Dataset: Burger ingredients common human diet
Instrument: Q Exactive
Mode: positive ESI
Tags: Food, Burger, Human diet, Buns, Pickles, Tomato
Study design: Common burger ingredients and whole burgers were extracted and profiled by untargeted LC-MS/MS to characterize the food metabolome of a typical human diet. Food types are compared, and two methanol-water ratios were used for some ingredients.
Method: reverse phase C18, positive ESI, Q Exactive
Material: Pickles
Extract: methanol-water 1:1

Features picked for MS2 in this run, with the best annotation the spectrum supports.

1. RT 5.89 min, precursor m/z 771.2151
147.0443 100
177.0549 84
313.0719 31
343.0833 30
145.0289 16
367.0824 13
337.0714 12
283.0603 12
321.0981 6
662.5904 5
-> Composition C37H39O18+; not identified further. Class: Flavonoids.
Peak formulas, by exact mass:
  m/z 145.0289 C9H5O2+
  m/z 147.0443 C9H7O2+
  m/z 177.0549 C10H9O3+
  m/z 283.0603 C16H11O5+
  m/z 313.0719 C17H13O6+
  m/z 321.0981 C16H17O7+
  m/z 337.0714 C19H13O6+
  m/z 367.0824 C20H15O7+

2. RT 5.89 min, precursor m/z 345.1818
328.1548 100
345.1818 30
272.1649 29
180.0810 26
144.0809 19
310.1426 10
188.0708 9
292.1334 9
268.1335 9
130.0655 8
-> Ion C19H25N2O4+, likely [M+H]+ of C19H24N2O4; structure open.
Peak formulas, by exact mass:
  m/z 130.0655 C9H8N+
  m/z 144.0809 C10H10N+
  m/z 180.0810 C13H10N+
  m/z 188.0708 C11H10NO2+
  m/z 268.1335 C17H18NO2+ (C2H7NO2 lost)
  m/z 272.1649 C17H22NO2+ (C2H3NO2 lost)
  m/z 292.1334 C19H18NO2+ (2 H2O + NH3 lost)
  m/z 328.1548 C19H22NO4+ (NH3 lost)
  m/z 345.1818 C19H25N2O4+ precursor
Possible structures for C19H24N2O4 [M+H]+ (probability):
  O=C(O)CCCCCCC1NC(C(=O)O)Cc2c1[nH]c1ccccc21 (in silico) 14%
  other 86%

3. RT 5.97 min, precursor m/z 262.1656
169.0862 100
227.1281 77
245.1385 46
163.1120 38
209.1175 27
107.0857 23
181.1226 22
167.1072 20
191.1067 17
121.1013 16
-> Ion C12H24NO5+, likely [M+NH4]+ of C12H20O5; structure open.
Peak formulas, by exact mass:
  m/z 107.0857 C8H11+
  m/z 163.1120 C11H15O+ (CH9NO4 lost)
  m/z 167.1072 C10H15O2+ (C2H9NO3 lost)
  m/z 169.0862 C9H13O3+ (C3H11NO2 lost)
  m/z 181.1226 C11H17O2+ (CH7NO3 lost)
  m/z 191.1067 C12H15O2+ (H9NO3 lost)
  m/z 209.1175 C12H17O3+ (2 H2O + NH3 lost)
  m/z 227.1281 C12H19O4+ (H2O + NH3 lost)
  m/z 245.1385 C12H21O5+ (NH3 lost)

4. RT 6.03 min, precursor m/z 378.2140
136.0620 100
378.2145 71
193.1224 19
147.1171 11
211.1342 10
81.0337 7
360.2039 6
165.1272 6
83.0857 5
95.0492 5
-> Ion C18H28N5O4+, likely [M+H]+ of C18H27N5O4; structure open.
Peak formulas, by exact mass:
  m/z 81.0337 C5H5O+
  m/z 83.0857 C6H11+
  m/z 95.0492 C6H7O+
  m/z 136.0620 C5H6N5+
  m/z 147.1171 C11H15+
  m/z 165.1272 C11H17O+
  m/z 193.1224 C12H17O2+
  m/z 211.1342 C12H19O3+
  m/z 360.2039 C18H26N5O3+ (H2O lost)
  m/z 378.2145 C18H28N5O4+ precursor

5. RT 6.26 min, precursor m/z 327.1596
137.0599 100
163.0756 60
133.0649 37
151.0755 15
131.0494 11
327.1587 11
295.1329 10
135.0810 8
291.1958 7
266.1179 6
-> Composition C20H23O4+; not identified further.
Peak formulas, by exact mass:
  m/z 131.0494 C9H7O+
  m/z 133.0649 C9H9O+
  m/z 135.0810 C9H11O+
  m/z 137.0599 C8H9O2+
  m/z 151.0755 C9H11O2+
  m/z 163.0756 C10H11O2+
  m/z 295.1329 C19H19O3+ (CH4O lost)
  m/z 327.1587 C20H23O4+ precursor

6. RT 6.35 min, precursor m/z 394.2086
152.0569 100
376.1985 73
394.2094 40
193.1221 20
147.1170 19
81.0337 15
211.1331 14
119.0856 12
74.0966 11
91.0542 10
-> Best ion formula, uncertain: C18H28N5O5+.
Peak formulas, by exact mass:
  m/z 74.0966 C4H12N+
  m/z 81.0337 C5H5O+
  m/z 91.0542 C7H7+
  m/z 119.0856 C9H11+
  m/z 147.1170 C11H15+
  m/z 152.0569 C5H6N5O+
  m/z 193.1221 C12H17O2+
  m/z 211.1331 C12H19O3+
  m/z 376.1985 C18H26N5O4+ (H2O lost)
  m/z 394.2094 C18H28N5O5+ precursor

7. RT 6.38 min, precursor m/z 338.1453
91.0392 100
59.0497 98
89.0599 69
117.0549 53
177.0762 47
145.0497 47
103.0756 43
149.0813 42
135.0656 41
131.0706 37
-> Ion C13H24NO9+, likely [M+NH4]+ of C13H20O9; structure open. Class: Carboxylic acids and derivatives.
Peak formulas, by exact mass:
  m/z 59.0497 C3H7O+
  m/z 89.0599 C4H9O2+
  m/z 91.0392 C3H7O3+
  m/z 103.0756 C5H11O2+
  m/z 117.0549 C5H9O3+
  m/z 131.0706 C6H11O3+
  m/z 135.0656 C5H11O4+
  m/z 145.0497 C6H9O4+
  m/z 149.0813 C6H13O4+
  m/z 177.0762 C7H13O5+
Possible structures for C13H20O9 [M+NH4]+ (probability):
  COC(C)C(=O)OC(C)C(=O)OC(C)C(=O)OC(C)C(=O)O 23%
  COC(=O)C(C)OC(=O)C(C)OC(=O)C(C)OC(=O)C(C)O (in silico) 13%
  CC(O)CC(=O)OC(C)C(=O)OC(C)C(=O)OC(C)C(=O)O 4%
  other 60%

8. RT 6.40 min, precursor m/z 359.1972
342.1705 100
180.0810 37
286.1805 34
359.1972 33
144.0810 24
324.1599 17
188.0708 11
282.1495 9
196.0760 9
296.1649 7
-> Ion C20H27N2O4+, likely [M+H]+ of C20H26N2O4; structure open.
Peak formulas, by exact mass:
  m/z 144.0810 C10H10N+
  m/z 180.0810 C13H10N+
  m/z 188.0708 C11H10NO2+
  m/z 196.0760 C13H10NO+
  m/z 282.1495 C18H20NO2+ (C2H7NO2 lost)
  m/z 286.1805 C18H24NO2+ (C2H3NO2 lost)
  m/z 296.1649 C19H22NO2+ (CH5NO2 lost)
  m/z 324.1599 C20H22NO3+ (H2O + NH3 lost)
  m/z 342.1705 C20H24NO4+ (NH3 lost)
  m/z 359.1972 C20H27N2O4+ precursor
Possible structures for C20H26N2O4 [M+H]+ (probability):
  O=C(O)CCCCCCCC1NC(C(=O)O)Cc2c1[nH]c1ccccc21 (in silico) 17%
  other 83%

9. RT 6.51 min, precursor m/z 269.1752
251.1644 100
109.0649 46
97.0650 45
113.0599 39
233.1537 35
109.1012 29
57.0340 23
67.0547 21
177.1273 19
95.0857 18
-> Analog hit: FA 18:2;O3 | [M+H-H2O]+ | delta -42.0470 | -C3H6. (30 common, 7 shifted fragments) Ion formula C15H25O4+. The link is tentative.
Peak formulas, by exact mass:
  m/z 67.0547 C5H7+
  m/z 95.0857 C7H11+
  m/z 97.0650 C6H9O+
  m/z 109.0649 C7H9O+
  m/z 109.1012 C8H13+
  m/z 177.1273 C12H17O+ (C3H8O3 lost)
  m/z 233.1537 C15H21O2+ (2 H2O lost)
  m/z 251.1644 C15H23O3+ (H2O lost)

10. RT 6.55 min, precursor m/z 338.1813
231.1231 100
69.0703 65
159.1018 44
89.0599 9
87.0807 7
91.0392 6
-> Ion C14H28NO8+, likely [M+NH4]+ of C14H24O8; structure open. Class: Peptidomimetics.
Peak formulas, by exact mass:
  m/z 69.0703 C5H9+
  m/z 87.0807 C5H11O+
  m/z 89.0599 C4H9O2+
  m/z 91.0392 C3H7O3+
  m/z 159.1018 C8H15O3+
  m/z 231.1231 C11H19O5+

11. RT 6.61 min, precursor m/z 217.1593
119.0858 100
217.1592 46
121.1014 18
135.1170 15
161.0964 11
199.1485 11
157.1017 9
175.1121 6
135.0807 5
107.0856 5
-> Composition C15H21O+; not identified further. Class: Prenol lipids.
Peak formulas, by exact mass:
  m/z 107.0856 C8H11+
  m/z 119.0858 C9H11+ (C6H10O lost)
  m/z 135.0807 C9H11O+ (C6H10 lost)
  m/z 157.1017 C12H13+ (C3H8O lost)
  m/z 161.0964 C11H13O+ (C4H8 lost)
  m/z 175.1121 C12H15O+ (C3H6 lost)
  m/z 199.1485 C15H19+ (H2O lost)
  m/z 217.1592 C15H21O+ precursor

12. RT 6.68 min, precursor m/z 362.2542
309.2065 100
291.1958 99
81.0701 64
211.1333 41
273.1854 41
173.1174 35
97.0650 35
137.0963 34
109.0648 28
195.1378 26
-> Composition C18H36NO6+; not identified further.
Peak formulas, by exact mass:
  m/z 81.0701 C6H9+
  m/z 97.0650 C6H9O+
  m/z 109.0648 C7H9O+
  m/z 137.0963 C9H13O+
  m/z 173.1174 C9H17O3+
  m/z 195.1378 C12H19O2+
  m/z 273.1854 C18H25O2+ (H11NO4 lost)
  m/z 291.1958 C18H27O3+ (H9NO3 lost)
  m/z 309.2065 C18H29O4+ (2 H2O + NH3 lost)
